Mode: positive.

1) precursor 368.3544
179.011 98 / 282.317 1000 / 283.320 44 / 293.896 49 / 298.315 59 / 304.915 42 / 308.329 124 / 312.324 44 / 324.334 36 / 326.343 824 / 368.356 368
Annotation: Composition C23H46NO2+; not identified further. Confidence 0.98. It comes off at 345 s.
Peak formulas, by exact mass: m/z 282.317 C19H40N+ loss of C4H6O2; m/z 308.329 C21H42N+ loss of C2H4O2; m/z 312.324 C20H42NO+ loss of C3H4O; m/z 326.343 C21H44NO+ loss of C2H2O; m/z 368.356 C23H46NO2+ precursor

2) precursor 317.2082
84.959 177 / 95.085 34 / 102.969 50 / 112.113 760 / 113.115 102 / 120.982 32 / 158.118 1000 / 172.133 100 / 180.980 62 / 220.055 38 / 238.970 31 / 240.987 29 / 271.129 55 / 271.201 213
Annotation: Likely formula C15H28N2O5 ([M+H]+, ion C15H29N2O5+). Class: Carboxylic acids and derivatives. Confidence 0.94. It comes off at 123 s.
Chance of each structure for C15H28N2O5 [M+H]+: 0.09 CC(C)CC(NC(=O)C(C)NC(CC(C)C)C(=O)O)C(=O)O (in silico); 0.04 CCC(C)C(NC(=O)C(C)NC(CC(C)C)C(=O)O)C(=O)O (in silico); 0.87 none of these
Peak formulas, by exact mass: m/z 112.113 C7H14N+; m/z 158.118 C8H16NO2+; m/z 172.133 C9H18NO2+; m/z 271.201 C14H27N2O3+ loss of CH2O2

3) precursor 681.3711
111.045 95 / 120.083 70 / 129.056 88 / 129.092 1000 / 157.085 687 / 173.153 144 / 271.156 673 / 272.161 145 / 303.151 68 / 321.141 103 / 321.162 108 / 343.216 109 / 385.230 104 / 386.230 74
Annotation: CCC(C)C(OC(C)=O)C(=O)OC(C(=O)OC(C(=O)OC(C(=O)OCC(O)C(O)C(O)C(O)CO)C(C)CC)C(C)CC)C(C)CC; C32H56O15, [M+H]+. No standard was run. Class: Peptidomimetics. Confidence 1.00. It comes off at 228 s.
Chance of each structure for C32H56O15 [M+H]+: 1.00 CCC(C)C(OC(C)=O)C(=O)OC(C(=O)OC(C(=O)OC(C(=O)OCC(O)C(O)C(O)C(O)CO)C(C)CC)C(C)CC)C(C)CC; 0.00 none of these
Peak formulas, by exact mass: m/z 111.045 C6H7O2+; m/z 129.056 C6H9O3+; m/z 129.092 C7H13O2+ (piece *C(OC(C)=O)C(C)CC); m/z 157.085 C8H13O3+ (piece *C(=O)C(OC(C)=O)C(C)CC); m/z 173.153 C10H21O2+; m/z 271.156 C14H23O5+ (piece *C(=O)C(OC(=O)C(OC(C)=O)C(C)CC)C(C)CC); m/z 321.162 C25H21+

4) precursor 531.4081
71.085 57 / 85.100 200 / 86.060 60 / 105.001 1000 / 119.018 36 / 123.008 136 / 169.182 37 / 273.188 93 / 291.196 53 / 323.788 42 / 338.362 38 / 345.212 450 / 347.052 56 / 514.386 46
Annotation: Likely formula C30H58O5S ([M+H]+, ion C30H59O5S+). Class: Carboxylic acids and derivatives. Confidence 0.95. It comes off at 348 s.
Chance of each structure for C30H58O5S [M+H]+: 0.44 Didodecyl 3,3'-sulphinylbispropionate, CCCCCCCCCCCCOC(=O)CC[S+]([O-])CCC(=O)OCCCCCCCCCCCC; 0.04 CCCCCCCCCCCCOC(=O)CCSCCC(=O)OCCCCCCC(O)CCCCC; 0.03 CCCCCCCCCCCCOC(=O)CCSCC(O)C(=O)OCCCCCCCCCCCC; 0.03 CCCCCCCCCCCCOC(=O)CCSCCC(=O)OCCCCCCCCCCCCO (in silico); 0.46 none of these
Peak formulas, by exact mass: m/z 71.085 C5H11+; m/z 85.100 C6H13+; m/z 105.001 C3H5O2S+; m/z 345.212 C18H33O4S+

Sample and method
Mass spectrometer: Maxis II HD Bruker q-TOF
This injection: run type: standard; material: 2-[(2-hydroxy-3-methylbutanoyl)amino]-4-methylpentanoic acid
Study: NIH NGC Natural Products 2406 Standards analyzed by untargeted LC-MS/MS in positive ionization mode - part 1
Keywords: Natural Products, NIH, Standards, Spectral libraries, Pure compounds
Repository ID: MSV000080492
